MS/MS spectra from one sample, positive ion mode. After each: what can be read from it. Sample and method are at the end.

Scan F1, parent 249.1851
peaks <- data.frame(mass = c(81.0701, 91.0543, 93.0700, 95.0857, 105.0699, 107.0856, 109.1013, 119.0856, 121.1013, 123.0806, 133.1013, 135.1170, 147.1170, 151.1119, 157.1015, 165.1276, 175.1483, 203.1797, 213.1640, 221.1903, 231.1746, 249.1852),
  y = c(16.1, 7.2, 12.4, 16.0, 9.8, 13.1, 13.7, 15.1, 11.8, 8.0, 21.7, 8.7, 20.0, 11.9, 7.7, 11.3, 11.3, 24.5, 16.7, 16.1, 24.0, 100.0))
Main product ions: 231.1746 C16H23O+, 221.1903 C15H25O+, 213.1640 C16H21+, 203.1797 C15H23+, 147.1170 C11H15+, 133.1013 C10H13+. The ion is C16H25O2+. Estimated probability 1.00. tR 10.4 min.

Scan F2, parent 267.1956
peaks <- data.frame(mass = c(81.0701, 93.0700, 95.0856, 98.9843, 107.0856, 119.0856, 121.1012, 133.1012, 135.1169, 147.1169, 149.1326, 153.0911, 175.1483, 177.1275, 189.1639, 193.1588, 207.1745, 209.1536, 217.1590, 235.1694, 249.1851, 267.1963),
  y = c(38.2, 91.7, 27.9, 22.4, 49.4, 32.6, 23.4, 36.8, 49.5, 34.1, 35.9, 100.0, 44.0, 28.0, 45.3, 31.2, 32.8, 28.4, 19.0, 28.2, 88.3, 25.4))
Level 3: related to the [M+H]+ ion of Walleminone, C=C1CC(O)C(O)C(C)C(=O)CC2C1CC2(C)C, with +CH2 (+14.0157 Da). So [M+H]+ of C16H26O3. The scaffold is a hypothesis. tR 10.4 min.

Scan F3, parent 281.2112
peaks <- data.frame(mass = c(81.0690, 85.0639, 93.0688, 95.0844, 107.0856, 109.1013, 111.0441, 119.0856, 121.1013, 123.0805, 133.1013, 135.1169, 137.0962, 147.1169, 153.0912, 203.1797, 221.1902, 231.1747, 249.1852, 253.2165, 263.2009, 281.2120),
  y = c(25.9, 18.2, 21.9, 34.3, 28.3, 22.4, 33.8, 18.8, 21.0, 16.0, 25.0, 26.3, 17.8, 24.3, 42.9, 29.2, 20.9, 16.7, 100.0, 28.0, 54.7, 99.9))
The ion is C17H29O3+. Estimated probability 1.00. tR 10.5 min.

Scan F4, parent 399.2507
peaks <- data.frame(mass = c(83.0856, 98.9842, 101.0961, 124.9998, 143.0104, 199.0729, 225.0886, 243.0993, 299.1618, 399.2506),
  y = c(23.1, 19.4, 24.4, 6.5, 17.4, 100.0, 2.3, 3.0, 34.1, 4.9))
Neutral formula C18H39O7P ([M+H]+); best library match Tri(butoxyethyl)phosphate, SMILES CCCCOCCOP(=O)(OCCOCCCC)OCCOCCCC. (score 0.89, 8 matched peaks). tR 10.5 min.

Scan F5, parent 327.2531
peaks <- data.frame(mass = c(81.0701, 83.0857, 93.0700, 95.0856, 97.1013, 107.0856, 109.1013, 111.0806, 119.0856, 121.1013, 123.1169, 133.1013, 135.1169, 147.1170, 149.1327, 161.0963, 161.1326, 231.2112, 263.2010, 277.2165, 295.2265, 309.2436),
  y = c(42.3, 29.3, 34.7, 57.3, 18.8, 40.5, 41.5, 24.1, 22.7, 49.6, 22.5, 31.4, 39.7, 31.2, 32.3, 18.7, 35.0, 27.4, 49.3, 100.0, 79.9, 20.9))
C19H35O4+; most likely C19H34O4 as [M+H]+. No structure assigned. Estimated probability 0.74. tR 10.5 min.

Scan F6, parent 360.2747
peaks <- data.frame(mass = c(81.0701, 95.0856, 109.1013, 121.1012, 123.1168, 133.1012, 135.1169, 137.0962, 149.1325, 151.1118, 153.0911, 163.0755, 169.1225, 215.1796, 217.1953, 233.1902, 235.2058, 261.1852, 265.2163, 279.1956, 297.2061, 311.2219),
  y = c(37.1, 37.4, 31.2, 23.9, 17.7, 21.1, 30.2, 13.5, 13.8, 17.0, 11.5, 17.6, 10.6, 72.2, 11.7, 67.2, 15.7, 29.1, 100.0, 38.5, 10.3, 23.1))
Main product ions: 279.1956 C17H27O3+, 265.2163 C17H29O2+, 233.1902 C16H25O+, 215.1796 C16H23+. The ion is C19H38NO5+. Estimated probability 1.00. tR 10.5 min.

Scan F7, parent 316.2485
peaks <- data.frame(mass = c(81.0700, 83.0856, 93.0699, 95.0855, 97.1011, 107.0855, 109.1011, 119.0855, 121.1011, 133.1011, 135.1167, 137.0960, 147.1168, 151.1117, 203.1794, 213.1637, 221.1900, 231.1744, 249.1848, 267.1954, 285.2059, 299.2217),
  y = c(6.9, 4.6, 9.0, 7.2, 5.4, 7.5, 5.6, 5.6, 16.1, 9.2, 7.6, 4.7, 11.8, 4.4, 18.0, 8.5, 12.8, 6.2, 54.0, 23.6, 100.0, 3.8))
The ion is C17H34NO4+. Estimated probability 1.00. tR 10.5 min.

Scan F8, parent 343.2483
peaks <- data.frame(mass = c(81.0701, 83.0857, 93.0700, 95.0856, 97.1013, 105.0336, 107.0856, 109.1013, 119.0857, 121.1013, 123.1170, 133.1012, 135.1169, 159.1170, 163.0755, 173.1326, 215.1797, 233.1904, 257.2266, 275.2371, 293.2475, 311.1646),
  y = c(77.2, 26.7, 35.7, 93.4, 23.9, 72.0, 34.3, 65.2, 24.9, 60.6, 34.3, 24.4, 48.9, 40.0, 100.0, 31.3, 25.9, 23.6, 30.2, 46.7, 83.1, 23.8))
Fragment formulas: 163.0755 C10H11O2+, 95.0856 C7H11+. C19H35O5+; most likely C19H34O5 as [M+H]+. No structure assigned. Estimated probability 0.84. tR 10.6 min.

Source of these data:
Acquired on: Q Exactive
Material: DOM standard
Run type: standard
Project: Moorea2021 Diel PearlJam Recharge
